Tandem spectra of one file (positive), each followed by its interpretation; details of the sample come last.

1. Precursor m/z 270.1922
strong (>30%): 98.0599 [C5H8NO+] 183.1491 [C10H19N2O+] 211.1440 [C11H19N2O2+] 270.1922 [precursor]
medium (5-30%): 70.0650 [C4H8N+] 86.0963 [C5H12N+] 110.0712 [C5H8N3+] 111.0751 141.1021 [C7H13N2O+] 253.1659 [C12H21N4O2+]
Which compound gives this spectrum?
C12H24N5O2+; most likely C12H23N5O2 as [M+H]+. No structure assigned. Class: Carboxylic acids and derivatives. Observed at 189 s. Energy setting: 50.
Structure candidates for C12H23N5O2 [M+H]+, most likely first: cyclo(L-Leu-Arg), CC(C)CC1NC(=O)C(CCCNC(=N)N)NC1=O: 0.44 | CCC(C)C1NC(=O)C(CCCNC(=N)N)NC1=O (in silico): 0.07 | something else: 0.49

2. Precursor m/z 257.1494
strong (>30%): 70.0650 [C4H8N+] 98.0599 [C5H8NO+] 98.0963 [C6H12N+]
medium (5-30%): 82.0652 [C5H8N+] 112.1121 [C7H14N+] 126.0552 [C6H8NO2+] 150.1279 [C10H16N+]
weak (<5%): 55.9636 122.0963 158.1175 [C8H16NO2+]
Annotation?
Ion formula C12H21N2O4+; adduct and structure open. Class: Carboxylic acids and derivatives. Observed at 190 s. Energy setting: 50.
Structure candidates for C12H20N2O4 [M+H]+, most likely first: CCC(C)C(NC(=O)C1CCCN1C=O)C(=O)O (in silico): 0.06 | CC(C)CC(NC(=O)C1CCCN1C=O)C(=O)O (in silico): 0.04 | something else: 0.90

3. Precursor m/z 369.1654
strong (>30%): 70.0650 [C4H8N+] 97.0283 [C5H5O2+] 166.0860 [C9H12NO2+] 210.0763 [C10H12NO4+]
medium (5-30%): 82.0650 [C5H8N+] 84.0807 [C5H10N+] 113.0234 [C5H5O3+] 120.0806 [C8H10N+] 193.1318 221.1277 [C12H17N2O2+]
Best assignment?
C17H25N2O7+; most likely C17H24N2O7 as [M+H]+. No structure assigned. Class: Carboxylic acids and derivatives. Observed at 189 s. Energy setting: 50.

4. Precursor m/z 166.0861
strong (>30%): 120.0806 [C8H10N+]
medium (5-30%): 103.0541 [C8H7+]
weak (<5%): 79.0539 [C6H7+] 93.0696 [C7H9+] 107.0490 [C7H7O+] 110.0712
What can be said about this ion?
[M+H]+, C9H11NO2, c1ccc(CC(N)C(=O)O)cc1, Phenylalanine [level 2]. (Organic acids and derivatives / Carboxylic acids and derivatives) Co-elutes with scan 3, which gives this ion as a fragment: possibly formed in the source. Observed at 189 s. Energy setting: 50.

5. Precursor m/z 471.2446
strong (>30%): 72.0807 [C4H10N+]
medium (5-30%): 55.0541 [C4H7+] 70.0651 [C4H8N+] 84.0442 [C4H6NO+] 86.0963 [C5H12N+] 102.0552 [C4H8NO2+] 130.0499 [C5H8NO3+] 148.0603 [C5H10NO4+] 197.1286 [C10H17N2O2+]
weak (<5%): 69.0698
What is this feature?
Ion formula C21H35N4O8+; adduct and structure open. Observed at 190 s. Energy setting: 50.

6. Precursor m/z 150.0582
strong (>30%): 56.0494 [C3H6N+] 61.0105 [C2H5S+] 104.0529 [C4H10NS+]
medium (5-30%): 74.0235 [C2H4NO2+] 87.0264 [C4H7S+] 102.0552 [C4H8NO2+] 133.0318 [C5H9O2S+]
weak (<5%): 141.0647
Best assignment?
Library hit: Methionine; C5H11NO2S; [M+H]+; CSCCC(N)C(=O)O. Belongs to Carboxylic acids and derivatives. Observed at 191 s. Energy setting: 50.

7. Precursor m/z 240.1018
strong (>30%): 240.1017 [precursor]
weak (<5%): 129.1018 157.0647 [C11H9O+] 175.1306 196.1124 [C14H14N+] 212.0708 [C13H10NO2+] 212.1071 [C14H14NO+]
What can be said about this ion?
Best ion formula, uncertain: C15H14NO2+. Observed at 189 s. Energy setting: 50.

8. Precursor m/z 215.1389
strong (>30%): 70.0650 [C4H8N+]
medium (5-30%): 56.0494 72.0807 [C4H10N+] 74.0599 [C3H8NO+] 84.0443 [C4H6NO+] 86.0963 [C5H12N+] 116.0706 [C5H10NO2+] 169.1335 [C9H17N2O+] 215.1397 [precursor]
weak (<5%): 141.1024
What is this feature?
C10H18N2O3, [M+H]+: H-Pro-Val-OH or an isomer (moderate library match). CC(C)C(NC(=O)C1CCCN1)C(=O)O. Belongs to Organic acids and derivatives > Carboxylic acids and derivatives. Observed at 189 s. Energy setting: 50.

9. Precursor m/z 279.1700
strong (>30%): 86.0963 [C5H12N+] 120.0807 [C8H10N+]
medium (5-30%): 70.0650 103.0541 [C8H7+]
Best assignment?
Neutral formula C15H22N2O3 ([M+H]+); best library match H-Leu-Phe-OH, SMILES c1ccccc1CC(NC(=O)C(N)CC(C)C)C(=O)O. The spectrum does not separate it from H-Phe-Leu-OH (CC(C)CC(NC(=O)C(N)Cc1ccccc1)C(=O)O). Class: Organic acids and derivatives > Carboxylic acids and derivatives. Observed at 191 s. Energy setting: 50.

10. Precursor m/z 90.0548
strong (>30%): 44.0494 [C2H6N+]
medium (5-30%): 90.0550 [precursor]
Which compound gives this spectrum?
Ion formula C3H8NO2+; adduct and structure open. May be an in-source fragment. Observed at 191 s. Energy setting: 50.

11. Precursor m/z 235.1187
strong (>30%): 70.0650 [C4H8N+] 110.0712 [C5H8N3+] 235.1189 [precursor]
medium (5-30%): 82.0524 83.0602 [C4H7N2+] 162.1023 [C9H12N3+] 166.0611 [C7H8N3O2+] 207.1239 [C10H15N4O+]
weak (<5%): 93.0446 [C5H5N2+] 217.1078 [C11H13N4O+]
What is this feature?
Cyclo(his-pro), C11H14N4O2, [M+H]+, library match (level 2). SMILES O=C1NC(Cc2cnc[nH]2)C(=O)N2CCCC12. Compound class: Organic acids and derivatives / Carboxylic acids and derivatives. Observed at 189 s. Energy setting: 50.

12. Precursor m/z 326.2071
strong (>30%): 70.0650 [C4H8N+]
medium (5-30%): 183.1490 [C10H19N2O+] 229.1542 [C11H21N2O3+]
weak (<5%): 86.0962 [C5H12N+] 98.0596 116.0704
Which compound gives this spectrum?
C16H28N3O4+; most likely C16H27N3O4 as [M+H]+. No structure assigned. Observed at 188 s. Energy setting: 50.
Structure candidates for C16H27N3O4 [M+H]+, most likely first: Pro-Ile-Pro, CCC(C)C(NC(=O)C1CCCN1)C(=O)N1CCCC1C(=O)O: 0.16 | Ile-Pro-Pro, CCC(C)C(N)C(=O)N1CCCC1C(=O)N1CCCC1C(=O)O: 0.08 | Pro-Leu-Pro, CC(C)CC(NC(=O)C1CCCN1)C(=O)N1CCCC1C(=O)O: 0.07 | something else: 0.69

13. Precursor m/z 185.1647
strong (>30%): 72.0807 [C4H10N+] 86.0963 [C5H12N+] 139.1230 [C8H15N2+]
medium (5-30%): 44.0494 [C2H6N+] 55.0541 [C4H7+] 69.0697 [C5H9+] 111.0549
weak (<5%): 68.0493 70.0650 [C4H8N+] 84.0445
What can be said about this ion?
Ion formula C10H21N2O+; adduct and structure open. Class: Carboxylic acids and derivatives. Observed at 188 s. Energy setting: 50.

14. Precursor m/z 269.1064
strong (>30%): 110.0712 [C5H8N3+] 148.0867 [C8H10N3+] 221.1031 [C10H13N4O2+] 269.1065 [precursor]
medium (5-30%): 56.0493 [C3H6N+] 82.0524 95.0603 [C5H7N2+] 165.0772 [C7H9N4O+] 166.0610 [C7H8N3O2+] 193.1081 [C9H13N4O+]
Annotation?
C11H17N4O2S+; most likely C11H16N4O2S as [M+H]+. No structure assigned. Class: Carboxylic acids and derivatives. Observed at 189 s. Energy setting: 50.
Structure candidates for C11H16N4O2S [M+H]+, most likely first: CSCCC1NC(=O)C(Cc2cnc[nH]2)NC1=O (in silico): 0.17 | something else: 0.83

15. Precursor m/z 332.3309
strong (>30%): 58.0650 [C3H8N+] 91.0541 [C7H7+] 332.3307 [precursor]
medium (5-30%): 74.0600 86.0963 [C5H12N+] 173.1280 187.1438 240.2684 [C16H34N+]
weak (<5%): 60.0442 72.0807
Annotation?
[M]+ of C23H42N: Benzyl-dimethyl-tetradecylammonium, CCCCCCCCCCCCCC[N+](C)(C)Cc1ccccc1, or an isomer much like it. Class: Benzene and substituted derivatives. Observed at 188 s. Energy setting: 50.
Structure candidates for C23H42N [M]+, most likely first: Benzyl-dimethyl-tetradecylammonium, CCCCCCCCCCCCCC[N+](C)(C)Cc1ccccc1: 0.92 | something else: 0.08

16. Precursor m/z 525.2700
strong (>30%): 70.0650 [C4H8N+]
medium (5-30%): 72.0807 [C4H10N+] 136.0755 [C8H10NO+] 263.1384 [C14H19N2O3+]
weak (<5%): 91.0544 235.1440
Best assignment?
Ion formula C28H37N4O6+; adduct and structure open. Class: Carboxylic acids and derivatives. Observed at 188 s. Energy setting: 50.
Structure candidates, most likely first: CC(C)C(NC(=O)C(N)Cc1ccc(O)cc1)C(=O)N1CCCC1C(=O)NC(Cc1ccccc1)C(=O)O as [M+H]+ (in silico): 0.08 | Prolylyphenylalanine, O=C(O)C(Cc1ccccc1)NC(=O)C1CCCN1 as [2M+H]+: 0.04 | something else: 0.88

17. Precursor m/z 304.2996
strong (>30%): 58.0650 [C3H8N+] 91.0541 [C7H7+] 304.2997 [precursor]
medium (5-30%): 212.2371 [C14H30N+] 245.1292
weak (<5%): 70.0650 98.0599 120.0808 217.1333
Identity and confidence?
[M]+ of C21H38N: Benzododecinium, CCCCCCCCCCCC[N+](C)(C)Cc1ccccc1, or an isomer much like it. Class: Benzene and substituted derivatives. Observed at 189 s. Energy setting: 50.
Structure candidates for C21H38N [M]+, most likely first: Benzododecinium, CCCCCCCCCCCC[N+](C)(C)Cc1ccccc1: 0.96 | something else: 0.04

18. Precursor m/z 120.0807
strong (>30%): 103.0541 [C8H7+] 120.0806 [precursor]
medium (5-30%): 56.0494 [C3H6N+] 74.0599 91.0541 [C7H7+] 93.0696 [C7H9+]
weak (<5%): 42.0338 57.0332 77.0385 [C6H5+] 102.0549
What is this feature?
Ion formula C8H10N+; adduct and structure open. May be an in-source fragment. Observed at 188 s. Energy setting: 50.

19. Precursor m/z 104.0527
strong (>30%): 45.0334 60.0807 [C3H10N+]
medium (5-30%): 56.0494 [C3H6N+] 58.0650 [C3H8N+] 61.0105 [C2H5S+]
weak (<5%): 42.0338 [C2H4N+] 44.0494 45.0573 59.0728
What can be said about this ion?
Ion formula C4H10NS+; adduct and structure open. May be an in-source fragment. Observed at 189 s. Energy setting: 50.

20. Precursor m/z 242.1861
strong (>30%): 84.0807 [C5H10N+] 86.0963 [C5H12N+] 141.1021 [C7H13N2O+] 197.1648 [C11H21N2O+] 225.1597 [C12H21N2O2+]
medium (5-30%): 85.0395 [C3H5N2O+] 112.0757 [C6H10NO+] 113.1073 [C6H13N2+] 152.1432 [C10H18N+] 242.1862 [precursor]
Identity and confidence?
C12H24N3O2+; most likely C12H23N3O2 as [M+H]+. No structure assigned. Observed at 191 s. Energy setting: 50.
Structure candidates for C12H23N3O2 [M+H]+, most likely first: 3-(4-aminobutyl)-6-(2-methylpropyl)piperazine-2,5-dione, CC(C)CC1NC(=O)C(CCCCN)NC1=O: 0.34 | 3-(4-aminobutyl)-6-[(2S)-butan-2-yl]piperazine-2,5-dione, CCC(C)C1NC(=O)C(CCCCN)NC1=O (in silico): 0.12 | something else: 0.54

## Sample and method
Instrument: Thermo Orbitrap Exploris 240
Sample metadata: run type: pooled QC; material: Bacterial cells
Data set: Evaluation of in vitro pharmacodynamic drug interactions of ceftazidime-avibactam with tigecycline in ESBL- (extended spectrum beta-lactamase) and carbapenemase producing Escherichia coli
